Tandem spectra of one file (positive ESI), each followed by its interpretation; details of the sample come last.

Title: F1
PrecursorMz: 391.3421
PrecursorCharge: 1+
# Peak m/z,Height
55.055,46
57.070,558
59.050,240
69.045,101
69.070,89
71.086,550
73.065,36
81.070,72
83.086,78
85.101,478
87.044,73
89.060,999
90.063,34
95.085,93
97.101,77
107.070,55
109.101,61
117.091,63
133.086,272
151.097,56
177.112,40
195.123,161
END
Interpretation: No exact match. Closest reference: 3,6,9,12-Tetraoxatetracosan-1-ol, CCCCCCCCCCCCOCCOCCOCCOCCO ([M+H]+ 363.3105), shifted by +28.0313 (+C2H4). Formula C22H46O5, [M+H]+. Suggests C2H4 more (chain two carbons longer, or two methyls). The link is tentative. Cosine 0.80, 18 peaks. RT = 158 s.
Peak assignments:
- 55.055 C4H7+
- 57.070 C4H9+
- 69.070 C5H9+
- 71.086 C5H11+
- 73.065 C4H9O+
- 83.086 C6H11+
- 85.101 C6H13+
- 87.044 C4H7O2+
- 97.101 C7H13+
- 107.070 C4H11O3+
- 117.091 C6H13O2+
- 151.097 C6H15O4+
- 195.123 C8H19O5+ (loss of C14H28)

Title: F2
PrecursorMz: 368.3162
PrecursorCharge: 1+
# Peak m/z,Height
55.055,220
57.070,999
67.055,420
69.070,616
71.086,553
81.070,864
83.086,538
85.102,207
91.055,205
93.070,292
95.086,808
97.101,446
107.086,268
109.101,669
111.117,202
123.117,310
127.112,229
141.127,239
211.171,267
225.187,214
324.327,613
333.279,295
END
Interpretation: Ion formula C22H42NO3+; adduct and structure open. Confidence 1.00. RT = 165 s.
Peak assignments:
- 55.055 C4H7+
- 57.070 C4H9+
- 67.055 C5H7+
- 69.070 C5H9+
- 71.086 C5H11+
- 81.070 C6H9+
- 83.086 C6H11+
- 85.102 C6H13+
- 91.055 C7H7+
- 93.070 C7H9+
- 95.086 C7H11+
- 97.101 C7H13+
- 107.086 C8H11+
- 109.101 C8H13+
- 111.117 C8H15+
- 123.117 C9H15+
- 127.112 C8H15O+
- 141.127 C9H17O+
- 324.327 C21H42NO+ (loss of CO2)
- 333.279 C22H37O2+ (loss of H2O + NH3)

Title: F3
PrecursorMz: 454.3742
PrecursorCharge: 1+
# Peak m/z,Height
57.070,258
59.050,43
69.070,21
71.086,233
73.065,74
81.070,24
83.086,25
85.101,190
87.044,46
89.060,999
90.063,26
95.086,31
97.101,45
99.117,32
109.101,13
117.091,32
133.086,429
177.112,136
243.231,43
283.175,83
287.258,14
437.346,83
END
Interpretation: Likely formula C23H48O7 ([M+NH4]+, ion C23H52NO7+). Likely class: Organooxygen compounds. Confidence 0.99. RT = 153 s.
Structure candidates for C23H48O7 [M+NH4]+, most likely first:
- CCCCCCCCCCCOCCOCCOCCOCCOCCOCCO, p=0.52
- other, p=0.48
Peak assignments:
- 57.070 C4H9+
- 59.050 C3H7O+
- 71.086 C5H11+
- 73.065 C4H9O+
- 85.101 C6H13+
- 87.044 C4H7O2+
- 89.060 C4H9O2+
- 97.101 C7H13+
- 133.086 C6H13O3+
- 177.112 C8H17O4+
- 283.175 C12H27O7+ (loss of C11H25N)
- 437.346 C23H49O7+ (loss of NH3)

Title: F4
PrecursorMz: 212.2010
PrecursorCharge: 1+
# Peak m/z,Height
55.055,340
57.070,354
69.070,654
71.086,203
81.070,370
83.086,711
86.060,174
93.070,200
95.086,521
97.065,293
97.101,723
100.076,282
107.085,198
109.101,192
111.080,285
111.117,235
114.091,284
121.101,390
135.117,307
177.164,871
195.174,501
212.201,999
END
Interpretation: Ion formula C13H26NO+; adduct and structure open. Confidence 1.00. RT = 162 s.
Peak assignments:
- 55.055 C4H7+ (loss of C9H19NO)
- 57.070 C4H9+ (loss of C9H17NO)
- 69.070 C5H9+ (loss of C8H17NO)
- 71.086 C5H11+ (loss of C8H15NO)
- 81.070 C6H9+ (loss of C7H17NO)
- 83.086 C6H11+ (loss of C7H15NO)
- 86.060 C4H8NO+ (loss of C9H18)
- 93.070 C7H9+ (loss of C6H17NO)
- 95.086 C7H11+ (loss of C6H15NO)
- 97.065 C6H9O+ (loss of C7H17N)
- 97.101 C7H13+ (loss of C6H13NO)
- 100.076 C5H10NO+ (loss of C8H16)
- 107.085 C8H11+ (loss of C5H15NO)
- 109.101 C8H13+ (loss of C5H13NO)
- 111.080 C7H11O+ (loss of C6H15N)
- 111.117 C8H15+ (loss of C5H11NO)
- 114.091 C6H12NO+ (loss of C7H14)
- 135.117 C10H15+ (loss of C3H11NO)
- 177.164 C13H21+ (loss of H2O + NH3)
- 195.174 C13H23O+ (loss of NH3)
- 212.201 precursor

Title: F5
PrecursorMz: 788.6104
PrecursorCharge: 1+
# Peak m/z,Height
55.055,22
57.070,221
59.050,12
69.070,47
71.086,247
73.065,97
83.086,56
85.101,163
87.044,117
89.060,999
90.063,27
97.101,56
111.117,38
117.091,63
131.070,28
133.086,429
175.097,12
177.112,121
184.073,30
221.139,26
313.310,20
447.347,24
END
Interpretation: Likely formula C40H82O13 ([M+NH4]+, ion C40H86NO13+). Confidence 0.99. RT = 170 s.
Structure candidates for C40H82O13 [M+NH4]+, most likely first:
- CCCCCCCCCCCCCCCCOCCOCCOCCOCCOCCOCCOCCOCCOCCOCCOCCOCCO, p=0.30
- other, p=0.70
Peak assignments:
- 57.070 C4H9+
- 69.070 C5H9+
- 71.086 C5H11+
- 73.065 C4H9O+
- 83.086 C6H11+
- 85.101 C6H13+
- 87.044 C4H7O2+
- 89.060 C4H9O2+
- 97.101 C7H13+
- 117.091 C6H13O2+
- 133.086 C6H13O3+
- 177.112 C8H17O4+

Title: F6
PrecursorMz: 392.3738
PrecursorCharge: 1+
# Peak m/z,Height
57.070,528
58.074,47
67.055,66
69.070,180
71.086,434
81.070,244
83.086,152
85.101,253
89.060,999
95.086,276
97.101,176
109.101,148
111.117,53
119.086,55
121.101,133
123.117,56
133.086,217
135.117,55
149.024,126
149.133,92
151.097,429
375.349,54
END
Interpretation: Likely formula C22H46O4 ([M+NH4]+, ion C22H50NO4+). Confidence 0.92. RT = 173 s.
Structure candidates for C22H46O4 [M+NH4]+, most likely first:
- 2-[2-(2-hexadecoxyethoxy)ethoxy]ethanol, CCCCCCCCCCCCCCCCOCCOCCOCCO, p=0.53
- other, p=0.47
Peak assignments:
- 57.070 C4H9+
- 67.055 C5H7+
- 69.070 C5H9+
- 71.086 C5H11+
- 81.070 C6H9+
- 83.086 C6H11+
- 85.101 C6H13+
- 95.086 C7H11+
- 97.101 C7H13+
- 109.101 C8H13+
- 111.117 C8H15+
- 119.086 C9H11+
- 121.101 C9H13+
- 123.117 C9H15+
- 135.117 C10H15+
- 149.133 C11H17+
- 151.097 C6H15O4+
- 375.349 C22H47O4+ (loss of NH3)

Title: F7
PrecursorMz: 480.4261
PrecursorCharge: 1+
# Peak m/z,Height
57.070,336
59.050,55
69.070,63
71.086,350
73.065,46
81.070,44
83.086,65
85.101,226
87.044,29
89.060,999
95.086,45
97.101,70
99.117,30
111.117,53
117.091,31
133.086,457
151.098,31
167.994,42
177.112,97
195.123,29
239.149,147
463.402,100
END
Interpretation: Likely formula C26H54O6 ([M+NH4]+, ion C26H58NO6+). Confidence 0.99. RT = 173 s.
Structure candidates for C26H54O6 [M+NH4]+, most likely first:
- 2-[2-[2-[2-(2-hexadecoxyethoxy)ethoxy]ethoxy]ethoxy]ethanol, CCCCCCCCCCCCCCCCOCCOCCOCCOCCOCCO, p=0.48
- other, p=0.52
Peak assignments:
- 57.070 C4H9+
- 59.050 C3H7O+
- 69.070 C5H9+
- 71.086 C5H11+
- 73.065 C4H9O+
- 81.070 C6H9+
- 83.086 C6H11+
- 85.101 C6H13+
- 95.086 C7H11+
- 97.101 C7H13+
- 111.117 C8H15+
- 239.149 C10H23O6+
- 463.402 C26H55O6+ (loss of NH3)

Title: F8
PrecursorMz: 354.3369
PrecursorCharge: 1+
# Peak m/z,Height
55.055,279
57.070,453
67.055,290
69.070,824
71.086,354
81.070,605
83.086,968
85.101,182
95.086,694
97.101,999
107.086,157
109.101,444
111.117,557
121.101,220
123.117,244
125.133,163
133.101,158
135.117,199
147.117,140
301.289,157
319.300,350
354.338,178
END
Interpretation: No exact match. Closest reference: FA 22:1 amide ([M+H]+ 338.3417), shifted by +15.9949 (+O). Ion C22H44NO2+, neutral C22H43NO2. Likely change: an extra oxygen (hydroxylated or oxidized form). Treat the relationship as a lead only. RT = 161 s.
Peak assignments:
- 55.055 C4H7+
- 57.070 C4H9+
- 67.055 C5H7+
- 69.070 C5H9+
- 71.086 C5H11+
- 81.070 C6H9+
- 83.086 C6H11+
- 85.101 C6H13+
- 95.086 C7H11+
- 97.101 C7H13+
- 107.086 C8H11+
- 109.101 C8H13+
- 111.117 C8H15+
- 121.101 C9H13+
- 123.117 C9H15+
- 125.133 C9H17+
- 135.117 C10H15+
- 319.300 C22H39O+ (loss of H2O + NH3)
- 354.338 precursor

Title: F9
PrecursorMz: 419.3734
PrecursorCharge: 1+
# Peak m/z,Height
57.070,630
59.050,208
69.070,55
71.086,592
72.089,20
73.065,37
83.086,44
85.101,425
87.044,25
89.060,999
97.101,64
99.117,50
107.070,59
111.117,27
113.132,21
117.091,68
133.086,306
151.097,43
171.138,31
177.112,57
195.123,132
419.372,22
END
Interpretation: Likely formula C24H50O5 ([M+H]+, ion C24H51O5+). Confidence 0.98. RT = 173 s.
Structure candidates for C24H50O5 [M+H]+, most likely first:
- 2-[2-[2-(2-hexadecoxyethoxy)ethoxy]ethoxy]ethanol, CCCCCCCCCCCCCCCCOCCOCCOCCOCCO, p=0.49
- other, p=0.51
Peak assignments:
- 57.070 C4H9+
- 59.050 C3H7O+
- 69.070 C5H9+
- 71.086 C5H11+
- 83.086 C6H11+
- 85.101 C6H13+
- 97.101 C7H13+
- 99.117 C7H15+
- 107.070 C4H11O3+
- 117.091 C6H13O2+
- 151.097 C6H15O4+
- 195.123 C8H19O5+
- 419.372 precursor

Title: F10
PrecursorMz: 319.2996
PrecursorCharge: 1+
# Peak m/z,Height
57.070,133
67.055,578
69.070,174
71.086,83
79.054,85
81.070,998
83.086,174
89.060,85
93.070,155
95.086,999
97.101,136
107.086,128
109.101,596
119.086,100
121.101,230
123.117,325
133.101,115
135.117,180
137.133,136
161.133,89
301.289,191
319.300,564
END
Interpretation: Ion formula C22H39O+; adduct and structure open. Confidence 1.00. RT = 155 s.
Peak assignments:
- 57.070 C4H9+
- 67.055 C5H7+
- 69.070 C5H9+
- 71.086 C5H11+
- 79.054 C6H7+
- 81.070 C6H9+
- 83.086 C6H11+
- 93.070 C7H9+
- 95.086 C7H11+
- 97.101 C7H13+
- 107.086 C8H11+
- 109.101 C8H13+
- 119.086 C9H11+
- 121.101 C9H13+ (loss of C13H26O)
- 123.117 C9H15+ (loss of C13H24O)
- 133.101 C10H13+ (loss of C12H26O)
- 135.117 C10H15+ (loss of C12H24O)
- 137.133 C10H17+ (loss of C12H22O)
- 161.133 C12H17+ (loss of C10H22O)
- 301.289 C22H37+ (loss of H2O)
- 319.300 precursor

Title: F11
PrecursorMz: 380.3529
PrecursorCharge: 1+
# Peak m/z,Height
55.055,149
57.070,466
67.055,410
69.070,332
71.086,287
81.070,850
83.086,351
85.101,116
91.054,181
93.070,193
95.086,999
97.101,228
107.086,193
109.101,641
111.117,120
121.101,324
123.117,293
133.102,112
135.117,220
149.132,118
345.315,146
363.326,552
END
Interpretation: Ion formula C24H46NO2+; adduct and structure open. Confidence 0.97. RT = 165 s.
Peak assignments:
- 55.055 C4H7+
- 57.070 C4H9+
- 67.055 C5H7+
- 69.070 C5H9+
- 71.086 C5H11+
- 81.070 C6H9+
- 83.086 C6H11+
- 85.101 C6H13+
- 91.054 C7H7+
- 93.070 C7H9+
- 95.086 C7H11+
- 97.101 C7H13+
- 107.086 C8H11+
- 109.101 C8H13+
- 111.117 C8H15+
- 121.101 C9H13+
- 123.117 C9H15+
- 133.102 C10H13+
- 135.117 C10H15+
- 149.132 C11H17+
- 345.315 C24H41O+ (loss of H2O + NH3)
- 363.326 C24H43O2+ (loss of NH3)

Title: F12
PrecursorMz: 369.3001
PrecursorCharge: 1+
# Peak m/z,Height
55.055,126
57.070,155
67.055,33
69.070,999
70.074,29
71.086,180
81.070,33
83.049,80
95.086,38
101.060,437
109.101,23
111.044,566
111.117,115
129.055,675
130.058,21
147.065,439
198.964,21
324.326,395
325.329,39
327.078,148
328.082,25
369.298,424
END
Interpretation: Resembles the [M+H]+ spectrum of Di(2-ethylhexyl) adipate (CCCCC(CC)COC(=O)CCCCC(=O)OCC(CC)CCCC, m/z 371.3156); the precursor differs by -H2. That gives C22H40O4 ([M+H]+). The scaffold is a hypothesis. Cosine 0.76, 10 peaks. RT = 156 s.
Peak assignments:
- 55.055 C4H7+
- 57.070 C4H9+
- 69.070 C5H9+
- 71.086 C5H11+
- 83.049 C5H7O+
- 101.060 C5H9O2+
- 111.044 C6H7O2+
- 129.055 C6H9O3+
- 147.065 C6H11O4+
- 369.298 precursor

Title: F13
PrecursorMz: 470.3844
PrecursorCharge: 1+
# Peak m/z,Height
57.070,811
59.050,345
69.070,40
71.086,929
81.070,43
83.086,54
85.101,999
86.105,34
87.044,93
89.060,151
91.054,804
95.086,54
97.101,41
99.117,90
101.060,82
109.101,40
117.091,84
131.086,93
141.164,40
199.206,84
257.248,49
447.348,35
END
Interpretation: The ion is best explained as C27H52NO5+. RT = 172 s.
Peak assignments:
- 57.070 C4H9+
- 59.050 C3H7O+
- 69.070 C5H9+
- 71.086 C5H11+
- 81.070 C6H9+
- 83.086 C6H11+
- 85.101 C6H13+
- 87.044 C4H7O2+
- 91.054 C7H7+
- 95.086 C7H11+
- 97.101 C7H13+
- 99.117 C7H15+
- 101.060 C5H9O2+
- 117.091 C6H13O2+
- 131.086 C10H11+
- 199.206 C13H27O+
- 257.248 C16H33O2+

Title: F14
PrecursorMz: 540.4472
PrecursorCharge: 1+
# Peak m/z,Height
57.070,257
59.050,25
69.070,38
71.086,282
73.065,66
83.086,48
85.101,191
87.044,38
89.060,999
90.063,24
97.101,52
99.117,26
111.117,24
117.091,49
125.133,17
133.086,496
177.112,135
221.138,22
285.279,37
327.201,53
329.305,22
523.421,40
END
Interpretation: Likely formula C28H58O8 ([M+NH4]+, ion C28H62NO8+). Confidence 0.99. RT = 158 s.
Structure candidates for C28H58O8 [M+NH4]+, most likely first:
- CCCCCCCCCCCCCCOCCOCCOCCOCCOCCOCCOCCO, p=0.48
- other, p=0.52
Peak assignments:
- 57.070 C4H9+
- 71.086 C5H11+
- 73.065 C4H9O+
- 83.086 C6H11+
- 85.101 C6H13+
- 97.101 C7H13+
- 117.091 C6H13O2+
- 327.201 C14H31O8+

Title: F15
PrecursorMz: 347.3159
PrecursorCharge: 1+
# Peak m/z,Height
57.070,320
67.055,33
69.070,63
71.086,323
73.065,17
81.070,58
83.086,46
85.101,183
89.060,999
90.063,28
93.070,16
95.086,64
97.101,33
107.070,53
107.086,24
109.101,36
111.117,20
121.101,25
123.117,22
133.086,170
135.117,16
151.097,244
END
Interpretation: Likely formula C20H42O4 ([M+H]+, ion C20H43O4+). Confidence 0.97. RT = 160 s.
Structure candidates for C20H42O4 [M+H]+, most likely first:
- 2-[2-(2-tetradecoxyethoxy)ethoxy]ethanol, CCCCCCCCCCCCCCOCCOCCOCCO, p=0.54
- other, p=0.46
Peak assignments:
- 57.070 C4H9+
- 69.070 C5H9+
- 71.086 C5H11+
- 81.070 C6H9+
- 83.086 C6H11+
- 85.101 C6H13+
- 95.086 C7H11+
- 107.070 C4H11O3+
- 151.097 C6H15O4+ (loss of C14H28)

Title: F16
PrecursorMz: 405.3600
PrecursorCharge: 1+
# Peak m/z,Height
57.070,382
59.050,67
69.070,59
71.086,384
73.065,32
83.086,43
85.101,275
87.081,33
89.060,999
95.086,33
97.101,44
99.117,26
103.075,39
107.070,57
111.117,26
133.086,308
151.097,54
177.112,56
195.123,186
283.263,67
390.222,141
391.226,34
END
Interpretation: Likely formula C23H48O5 ([M+H]+, ion C23H49O5+). Likely class: Organooxygen compounds. Confidence 0.98. RT = 166 s.
Structure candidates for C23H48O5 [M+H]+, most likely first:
- 2-[2-[2-(2-pentadecoxyethoxy)ethoxy]ethoxy]ethanol, CCCCCCCCCCCCCCCOCCOCCOCCOCCO, p=0.30
- CC(C)CCCC(C)CCCC(C)CCOCCOCCOCCOCCO, p=0.04
- other, p=0.66
Peak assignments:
- 57.070 C4H9+
- 59.050 C3H7O+
- 69.070 C5H9+
- 71.086 C5H11+
- 83.086 C6H11+
- 85.101 C6H13+
- 97.101 C7H13+
- 107.070 C4H11O3+
- 151.097 C6H15O4+
- 195.123 C8H19O5+

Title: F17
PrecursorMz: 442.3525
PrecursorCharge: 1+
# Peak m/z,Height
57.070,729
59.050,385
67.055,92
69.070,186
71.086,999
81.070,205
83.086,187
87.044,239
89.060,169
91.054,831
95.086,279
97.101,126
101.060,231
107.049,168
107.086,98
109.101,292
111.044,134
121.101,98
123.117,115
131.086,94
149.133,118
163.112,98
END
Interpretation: Ion formula C25H48NO5+; adduct and structure open. Confidence 0.97. RT = 164 s.
Peak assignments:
- 57.070 C4H9+
- 59.050 C3H7O+
- 67.055 C5H7+
- 69.070 C5H9+
- 71.086 C5H11+
- 81.070 C6H9+
- 83.086 C6H11+
- 87.044 C4H7O2+
- 91.054 C7H7+
- 95.086 C7H11+
- 97.101 C7H13+
- 101.060 C5H9O2+
- 107.049 C7H7O+
- 107.086 C8H11+
- 109.101 C8H13+
- 111.044 C6H7O2+
- 121.101 C9H13+
- 123.117 C9H15+
- 131.086 C10H11+
- 149.133 C11H17+
- 163.112 C11H15O+

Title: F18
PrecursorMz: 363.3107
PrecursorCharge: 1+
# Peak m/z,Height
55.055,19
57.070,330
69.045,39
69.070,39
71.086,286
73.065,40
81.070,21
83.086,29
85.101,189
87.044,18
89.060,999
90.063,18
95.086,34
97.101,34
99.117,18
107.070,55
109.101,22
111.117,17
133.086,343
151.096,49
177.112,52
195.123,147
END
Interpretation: C20H42O5, seen as [M+H]+. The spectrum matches 3,6,9,12-Tetraoxatetracosan-1-ol, CCCCCCCCCCCCOCCOCCOCCOCCO (MSI level 2). The spectrum does not place double bonds or branches. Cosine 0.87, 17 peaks. RT = 151 s.
Peak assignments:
- 55.055 C4H7+
- 57.070 C4H9+
- 69.070 C5H9+
- 71.086 C5H11+
- 73.065 C4H9O+
- 83.086 C6H11+
- 85.101 C6H13+
- 87.044 C4H7O2+
- 97.101 C7H13+
- 99.117 C7H15+
- 107.070 C4H11O3+
- 111.117 C8H15+
- 151.096 C6H15O4+
- 195.123 C8H19O5+ (loss of C12H24)

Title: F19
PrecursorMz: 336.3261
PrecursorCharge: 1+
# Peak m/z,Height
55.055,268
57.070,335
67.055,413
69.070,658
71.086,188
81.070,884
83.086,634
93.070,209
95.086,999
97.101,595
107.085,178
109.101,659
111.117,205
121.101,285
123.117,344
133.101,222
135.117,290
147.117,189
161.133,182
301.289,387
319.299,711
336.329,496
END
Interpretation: Likely formula C22H41NO ([M+H]+, ion C22H42NO+). Confidence 0.93. RT = 165 s.
Peak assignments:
- 55.055 C4H7+
- 57.070 C4H9+
- 67.055 C5H7+
- 69.070 C5H9+
- 71.086 C5H11+
- 81.070 C6H9+
- 83.086 C6H11+
- 93.070 C7H9+
- 95.086 C7H11+
- 97.101 C7H13+
- 107.085 C8H11+
- 109.101 C8H13+
- 111.117 C8H15+
- 121.101 C9H13+
- 123.117 C9H15+
- 133.101 C10H13+
- 135.117 C10H15+
- 147.117 C11H15+ (loss of C11H27NO)
- 161.133 C12H17+ (loss of C10H25NO)
- 301.289 C22H37+ (loss of H2O + NH3)
- 319.299 C22H39O+ (loss of NH3)
- 336.329 precursor

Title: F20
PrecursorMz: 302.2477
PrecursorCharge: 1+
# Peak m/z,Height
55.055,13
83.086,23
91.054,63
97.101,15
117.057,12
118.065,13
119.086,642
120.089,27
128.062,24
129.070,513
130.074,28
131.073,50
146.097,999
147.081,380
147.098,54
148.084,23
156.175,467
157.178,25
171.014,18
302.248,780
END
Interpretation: Ion formula C20H32NO+; adduct and structure open. Confidence 0.99. RT = 169 s.
Peak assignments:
- 91.054 C7H7+
- 119.086 C9H11+ (loss of C11H21NO)
- 129.070 C10H9+ (loss of C10H23NO)
- 146.097 C10H12N+ (loss of C10H20O)
- 147.081 C10H11O+ (loss of C10H21N)
- 156.175 C10H22N+ (loss of C10H10O)
- 302.248 precursor

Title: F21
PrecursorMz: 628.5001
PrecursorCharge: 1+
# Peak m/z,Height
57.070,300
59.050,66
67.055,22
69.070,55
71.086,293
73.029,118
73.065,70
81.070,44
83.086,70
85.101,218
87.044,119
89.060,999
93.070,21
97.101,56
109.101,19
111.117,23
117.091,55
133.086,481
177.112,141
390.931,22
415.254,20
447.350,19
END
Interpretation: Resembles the [M+NH4]+ spectrum of Polidocanol (CCCCCCCCCCCCOCCOCCOCCOCCOCCOCCOCCOCCOCCO, m/z 600.4681); the precursor differs by +C2H4. Formula C32H66O10, [M+NH4]+. Most simply C2H4 more (chain two carbons longer, or two methyls), position undetermined. The formula is firmer than the structure. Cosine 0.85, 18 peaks. RT = 158 s.
Peak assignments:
- 57.070 C4H9+
- 69.070 C5H9+
- 71.086 C5H11+
- 73.065 C4H9O+
- 83.086 C6H11+
- 85.101 C6H13+
- 87.044 C4H7O2+
- 89.060 C4H9O2+
- 97.101 C7H13+
- 111.117 C8H15+
- 117.091 C6H13O2+
- 133.086 C6H13O3+
- 177.112 C8H17O4+
- 415.254 C18H39O10+

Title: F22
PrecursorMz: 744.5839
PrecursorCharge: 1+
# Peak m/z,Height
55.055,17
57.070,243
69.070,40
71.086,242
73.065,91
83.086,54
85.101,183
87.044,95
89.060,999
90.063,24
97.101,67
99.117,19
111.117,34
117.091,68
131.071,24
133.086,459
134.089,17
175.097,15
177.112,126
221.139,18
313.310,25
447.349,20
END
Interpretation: Likely formula C38H78O12 ([M+NH4]+, ion C38H82NO12+). Confidence 0.99. RT = 171 s.
Structure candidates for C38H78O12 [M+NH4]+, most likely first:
- CCCCCCCCCCCCCCCCOCCOCCOCCOCCOCCOCCOCCOCCOCCOCCOCCO, p=0.44
- other, p=0.56
Peak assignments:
- 57.070 C4H9+
- 69.070 C5H9+
- 71.086 C5H11+
- 73.065 C4H9O+
- 83.086 C6H11+
- 85.101 C6H13+
- 87.044 C4H7O2+
- 89.060 C4H9O2+
- 97.101 C7H13+
- 117.091 C6H13O2+
- 133.086 C6H13O3+
- 177.112 C8H17O4+

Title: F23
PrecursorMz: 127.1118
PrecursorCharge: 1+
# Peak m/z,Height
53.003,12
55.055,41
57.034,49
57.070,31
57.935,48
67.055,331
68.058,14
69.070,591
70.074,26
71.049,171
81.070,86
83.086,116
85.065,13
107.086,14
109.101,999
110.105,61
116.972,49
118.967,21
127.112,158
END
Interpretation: Ion formula C8H15O+; adduct and structure open. Confidence 1.00. RT = 154 s.
Peak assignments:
- 55.055 C4H7+ (loss of C4H8O)
- 57.034 C3H5O+ (loss of C5H10)
- 67.055 C5H7+ (loss of C3H8O)
- 69.070 C5H9+ (loss of C3H6O)
- 71.049 C4H7O+ (loss of C4H8)
- 81.070 C6H9+ (loss of C2H6O)
- 83.086 C6H11+ (loss of C2H4O)
- 109.101 C8H13+ (loss of H2O)
- 127.112 precursor

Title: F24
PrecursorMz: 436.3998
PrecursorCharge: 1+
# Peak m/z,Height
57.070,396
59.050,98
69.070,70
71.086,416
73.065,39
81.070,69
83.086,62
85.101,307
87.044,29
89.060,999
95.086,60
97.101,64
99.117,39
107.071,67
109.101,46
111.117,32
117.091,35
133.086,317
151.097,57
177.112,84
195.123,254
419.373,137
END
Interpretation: Likely formula C24H50O5 ([M+NH4]+, ion C24H54NO5+). Likely class: Organooxygen compounds. Confidence 0.92. RT = 172 s.
Structure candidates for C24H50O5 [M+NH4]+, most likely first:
- 2-[2-[2-(2-hexadecoxyethoxy)ethoxy]ethoxy]ethanol, CCCCCCCCCCCCCCCCOCCOCCOCCOCCO, p=0.49
- other, p=0.51
Peak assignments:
- 57.070 C4H9+
- 59.050 C3H7O+
- 69.070 C5H9+
- 71.086 C5H11+
- 81.070 C6H9+
- 83.086 C6H11+
- 85.101 C6H13+
- 95.086 C7H11+
- 97.101 C7H13+
- 107.071 C4H11O3+
- 109.101 C8H13+
- 151.097 C6H15O4+
- 195.123 C8H19O5+
- 419.373 C24H51O5+ (loss of NH3)

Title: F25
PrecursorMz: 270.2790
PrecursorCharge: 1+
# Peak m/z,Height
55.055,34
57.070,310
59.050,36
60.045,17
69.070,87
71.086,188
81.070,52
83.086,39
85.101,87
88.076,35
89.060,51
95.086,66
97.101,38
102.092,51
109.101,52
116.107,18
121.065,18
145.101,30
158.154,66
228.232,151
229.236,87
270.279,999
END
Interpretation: Likely formula C17H35NO ([M+H]+, ion C17H36NO+). Confidence 0.92. RT = 159 s.
Peak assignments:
- 55.055 C4H7+
- 57.070 C4H9+
- 59.050 C3H7O+
- 60.045 C2H6NO+
- 69.070 C5H9+
- 71.086 C5H11+ (loss of C12H25NO)
- 81.070 C6H9+ (loss of C11H27NO)
- 83.086 C6H11+ (loss of C11H25NO)
- 85.101 C6H13+ (loss of C11H23NO)
- 88.076 C4H10NO+ (loss of C13H26)
- 95.086 C7H11+ (loss of C10H25NO)
- 97.101 C7H13+ (loss of C10H23NO)
- 102.092 C5H12NO+ (loss of C12H24)
- 109.101 C8H13+ (loss of C9H23NO)
- 116.107 C6H14NO+ (loss of C11H22)
- 158.154 C9H20NO+ (loss of C8H16)
- 228.232 C14H30NO+ (loss of C3H6)
- 270.279 precursor

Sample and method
Acquired on: Q Exactive
Study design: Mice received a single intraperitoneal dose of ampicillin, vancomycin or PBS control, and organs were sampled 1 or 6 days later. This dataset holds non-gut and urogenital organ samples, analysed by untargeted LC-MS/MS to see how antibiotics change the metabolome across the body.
Run type: blank
Study: ABX 3D Mouse Plates 22-28
Repository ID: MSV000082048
